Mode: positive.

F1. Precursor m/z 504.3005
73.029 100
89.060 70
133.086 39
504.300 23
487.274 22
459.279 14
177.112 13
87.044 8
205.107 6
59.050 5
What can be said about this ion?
Likely formula C21H42O12 ([M+NH4]+, ion C21H46NO12+). Likely class: Carboxylic acids and derivatives. RT 7.4 min. Collision energy 30.
Peak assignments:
59.050 C3H7O+
73.029 C3H5O2+
87.044 C4H7O2+
89.060 C4H9O2+
177.112 C8H17O4+
205.107 C9H17O5+
459.279 C20H43O11+ (CH3NO lost)
487.274 C21H43O12+ (NH3 lost)
504.300 C21H46NO12+ precursor

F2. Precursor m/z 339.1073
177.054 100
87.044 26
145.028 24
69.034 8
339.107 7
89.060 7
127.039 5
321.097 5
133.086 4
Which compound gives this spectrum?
Ion formula C16H19O8+; adduct and structure open. RT 7.3 min. Collision energy 30.
Peak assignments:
69.034 C4H5O+
87.044 C4H7O2+
89.060 C4H9O2+
127.039 C6H7O3+
145.028 C9H5O2+
177.054 C10H9O3+
321.097 C16H17O7+ (H2O lost)
339.107 C16H19O8+ precursor

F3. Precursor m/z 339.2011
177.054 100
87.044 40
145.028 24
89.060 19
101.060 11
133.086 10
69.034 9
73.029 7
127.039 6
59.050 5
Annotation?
Ion formula C15H31O8+; adduct and structure open. This ion alone may not settle the call. RT 7.4 min. Collision energy 30.
Peak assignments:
59.050 C3H7O+
69.034 C4H5O+
73.029 C3H5O2+
87.044 C4H7O2+
89.060 C4H9O2+
101.060 C5H9O2+
127.039 C6H7O3+
145.028 C9H5O2+
177.054 C10H9O3+

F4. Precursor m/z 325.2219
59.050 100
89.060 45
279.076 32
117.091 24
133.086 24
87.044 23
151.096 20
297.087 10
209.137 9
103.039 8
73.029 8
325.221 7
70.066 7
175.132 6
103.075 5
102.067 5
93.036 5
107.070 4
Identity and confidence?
Ion formula C15H33O7+; adduct and structure open. This ion alone may not settle the call. RT 7.3 min. Collision energy 30.
Peak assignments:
59.050 C3H7O+
73.029 C3H5O2+
87.044 C4H7O2+
89.060 C4H9O2+
103.039 C4H7O3+
103.075 C5H11O2+
107.070 C4H11O3+
117.091 C6H13O2+
151.096 C6H15O4+
175.132 C9H19O3+
209.137 C9H21O5+
325.221 C15H33O7+ precursor

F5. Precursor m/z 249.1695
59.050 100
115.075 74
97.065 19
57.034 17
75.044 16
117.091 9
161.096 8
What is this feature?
Likely formula C12H24O5 ([M+H]+, ion C12H25O5+). Likely class: Organooxygen compounds. RT 7.4 min. Collision energy 30.
Peak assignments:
57.034 C3H5O+
59.050 C3H7O+
75.044 C3H7O2+
97.065 C6H9O+
115.075 C6H11O2+
117.091 C6H13O2+
161.096 C11H13O+ (CH12O4 lost)

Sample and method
Acquired on: Thermo Scientific Q Exactive Plus
